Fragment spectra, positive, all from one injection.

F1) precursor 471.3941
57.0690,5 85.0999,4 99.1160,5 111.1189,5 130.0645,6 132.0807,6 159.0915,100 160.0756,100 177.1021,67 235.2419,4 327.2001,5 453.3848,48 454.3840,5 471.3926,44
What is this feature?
Level 3: C30H50N2O2 | [M+H]+ | N-arachinoyl-5-hydroxytryptamide or isomer | CCCCCCCCCCCCCCCCCCCC(=O)NCCc1c[nH]c2ccc(O)cc12 Branching and double-bond position are not determined by this spectrum. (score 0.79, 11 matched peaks). Elutes at 6.5 min.
Assigned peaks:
m/z 57.0690 C4H9+
m/z 85.0999 C6H13+
m/z 130.0645 C9H8N+
m/z 132.0807 C9H10N+
m/z 159.0915 C10H11N2+
m/z 160.0756 C10H10NO+
m/z 177.1021 C10H13N2O+
m/z 453.3848 C30H49N2O+
m/z 471.3926 C30H51N2O2+ precursor

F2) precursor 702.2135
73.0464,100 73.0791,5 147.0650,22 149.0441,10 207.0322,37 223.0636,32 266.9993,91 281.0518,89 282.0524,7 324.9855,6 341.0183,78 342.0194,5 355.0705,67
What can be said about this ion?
No annotation. Elutes at 6.5 min.

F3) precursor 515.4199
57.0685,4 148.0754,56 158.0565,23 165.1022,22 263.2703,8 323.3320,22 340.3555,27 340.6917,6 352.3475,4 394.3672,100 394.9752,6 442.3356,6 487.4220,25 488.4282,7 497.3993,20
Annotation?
Likely formula C32H54N2O3 ([M+H]+, ion C32H55N2O3+). Elutes at 6.9 min.
Assigned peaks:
m/z 148.0754 C9H10NO+
m/z 165.1022 C9H13N2O+
m/z 323.3320 C22H43O+
m/z 340.3555 C22H46NO+
m/z 394.3672 C25H48NO2+
m/z 487.4220 C31H55N2O2+

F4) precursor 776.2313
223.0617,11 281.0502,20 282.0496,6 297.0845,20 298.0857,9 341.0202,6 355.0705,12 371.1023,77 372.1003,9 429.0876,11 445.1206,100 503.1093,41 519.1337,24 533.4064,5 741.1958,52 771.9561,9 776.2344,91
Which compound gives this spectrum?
Unknown. Elutes at 7.0 min.

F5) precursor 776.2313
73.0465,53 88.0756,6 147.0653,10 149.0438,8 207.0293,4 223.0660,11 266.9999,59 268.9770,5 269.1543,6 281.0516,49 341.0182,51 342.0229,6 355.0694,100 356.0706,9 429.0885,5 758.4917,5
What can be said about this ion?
Unassigned. Elutes at 7.0 min.

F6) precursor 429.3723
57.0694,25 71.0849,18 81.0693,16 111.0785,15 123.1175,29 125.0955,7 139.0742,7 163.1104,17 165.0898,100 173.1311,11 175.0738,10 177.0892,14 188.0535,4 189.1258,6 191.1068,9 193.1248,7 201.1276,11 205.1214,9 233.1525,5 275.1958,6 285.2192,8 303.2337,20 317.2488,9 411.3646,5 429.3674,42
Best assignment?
Composition C29H49O2+; not identified further. Elutes at 7.1 min.
Assigned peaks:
m/z 57.0694 C4H9+
m/z 71.0849 C5H11+
m/z 81.0693 C6H9+
m/z 123.1175 C9H15+
m/z 125.0955 C8H13O+
m/z 139.0742 C8H11O2+
m/z 163.1104 C11H15O+
m/z 165.0898 C10H13O2+
m/z 173.1311 C13H17+
m/z 175.0738 C11H11O2+
m/z 189.1258 C13H17O+
m/z 191.1068 C12H15O2+
m/z 201.1276 C14H17O+
m/z 205.1214 C13H17O2+
m/z 233.1525 C15H21O2+
m/z 285.2192 C20H29O+
m/z 317.2488 C21H33O2+
m/z 429.3674 C29H49O2+ precursor

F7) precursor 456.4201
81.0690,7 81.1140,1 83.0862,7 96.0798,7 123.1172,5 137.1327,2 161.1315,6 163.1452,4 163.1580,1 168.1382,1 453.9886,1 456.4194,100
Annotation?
Best ion formula, uncertain: C31H54NO+. Elutes at 8.5 min.
Structure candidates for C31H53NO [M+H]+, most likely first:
0.20 CC(=O)NC1CCC(C)(C)C2CCC3(C)C(CCC4C5C(CCC5C(C)C)CCC43C)C12C
0.08 CC(=O)NC1CCC2(C)C(CCC3(C)C2CCC2C4C(CCC4C(C)C)CCC23C)C1(C)C
0.07 C=CC(=O)N(C)C1CCC2(C)C(CCC3C2CCC2(C)C(C(C)CCCC(C)C)CCC32)C1
0.03 CC(C)C1CCC2(C)CCC3(C)C(CCC4C5(C)C(C(N)=O)CCC(C)(C)C5CCC43C)C12
0.62 other
Assigned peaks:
m/z 81.0690 C6H9+
m/z 83.0862 C6H11+
m/z 96.0798 C6H10N+
m/z 123.1172 C9H15+
m/z 137.1327 C10H17+
m/z 161.1315 C12H17+
m/z 168.1382 C10H18NO+
m/z 456.4194 C31H54NO+ precursor

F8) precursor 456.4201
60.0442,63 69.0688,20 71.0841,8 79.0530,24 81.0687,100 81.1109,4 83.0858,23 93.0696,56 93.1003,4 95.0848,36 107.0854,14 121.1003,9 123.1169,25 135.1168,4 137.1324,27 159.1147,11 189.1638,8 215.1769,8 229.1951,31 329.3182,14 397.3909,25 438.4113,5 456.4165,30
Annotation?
Best ion formula, uncertain: C31H54NO+. Elutes at 8.5 min.
Structure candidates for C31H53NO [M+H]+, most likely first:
0.08 C=CC(=O)N(C)C1CCC2(C)C(CCC3C2CCC2(C)C(C(C)CCCC(C)C)CCC32)C1
0.04 CC(C)CCCC(C)C1CCC2C3CCC4CC(=O)C(=CCN(C)C)CC4(C)C3CCC12C
0.88 other
Assigned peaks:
m/z 60.0442 C2H6NO+
m/z 69.0688 C5H9+
m/z 79.0530 C6H7+
m/z 81.0687 C6H9+
m/z 83.0858 C6H11+
m/z 93.0696 C7H9+
m/z 95.0848 C7H11+
m/z 107.0854 C8H11+
m/z 121.1003 C9H13+
m/z 123.1169 C9H15+
m/z 135.1168 C10H15+
m/z 137.1324 C10H17+
m/z 189.1638 C14H21+
m/z 229.1951 C17H25+
m/z 329.3182 C24H41+
m/z 438.4113 C31H52N+
m/z 456.4165 C31H54NO+ precursor

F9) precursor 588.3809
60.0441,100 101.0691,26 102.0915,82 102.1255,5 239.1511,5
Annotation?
Unknown. Elutes at 9.1 min.

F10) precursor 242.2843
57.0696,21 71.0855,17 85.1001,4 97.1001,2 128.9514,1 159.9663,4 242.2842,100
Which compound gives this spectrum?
Composition C16H36N+; not identified further. Class: Organonitrogen compounds. Elutes at 9.8 min.
Assigned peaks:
m/z 57.0696 C4H9+
m/z 71.0855 C5H11+
m/z 85.1001 C6H13+
m/z 97.1001 C7H13+
m/z 242.2842 C16H36N+ precursor

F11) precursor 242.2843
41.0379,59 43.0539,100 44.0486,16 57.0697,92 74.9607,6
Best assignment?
Composition C16H36N+; not identified further. Class: Organonitrogen compounds. Elutes at 9.8 min.
Assigned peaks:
m/z 41.0379 C3H5+
m/z 43.0539 C3H7+
m/z 44.0486 C2H6N+
m/z 57.0697 C4H9+

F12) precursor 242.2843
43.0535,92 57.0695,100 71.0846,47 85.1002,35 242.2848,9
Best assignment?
Composition C16H36N+; not identified further. Class: Organonitrogen compounds. Elutes at 9.8 min.
Assigned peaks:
m/z 43.0535 C3H7+
m/z 57.0695 C4H9+
m/z 71.0846 C5H11+
m/z 85.1002 C6H13+
m/z 242.2848 C16H36N+ precursor

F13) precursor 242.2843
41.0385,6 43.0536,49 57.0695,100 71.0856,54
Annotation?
Composition C16H36N+; not identified further. Class: Organonitrogen compounds. Elutes at 9.8 min.
Assigned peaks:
m/z 41.0385 C3H5+
m/z 43.0536 C3H7+
m/z 57.0695 C4H9+
m/z 71.0856 C5H11+

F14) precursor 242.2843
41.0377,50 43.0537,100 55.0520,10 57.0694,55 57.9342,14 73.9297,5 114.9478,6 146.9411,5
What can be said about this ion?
Composition C16H36N+; not identified further. Class: Organonitrogen compounds. Elutes at 9.9 min.
Assigned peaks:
m/z 41.0377 C3H5+
m/z 43.0537 C3H7+
m/z 57.0694 C4H9+

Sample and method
Organism or sample type: Thapsia garganica
Preparation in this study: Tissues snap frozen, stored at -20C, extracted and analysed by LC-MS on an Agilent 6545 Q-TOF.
Study: Thapsia Chemical Defense
Repository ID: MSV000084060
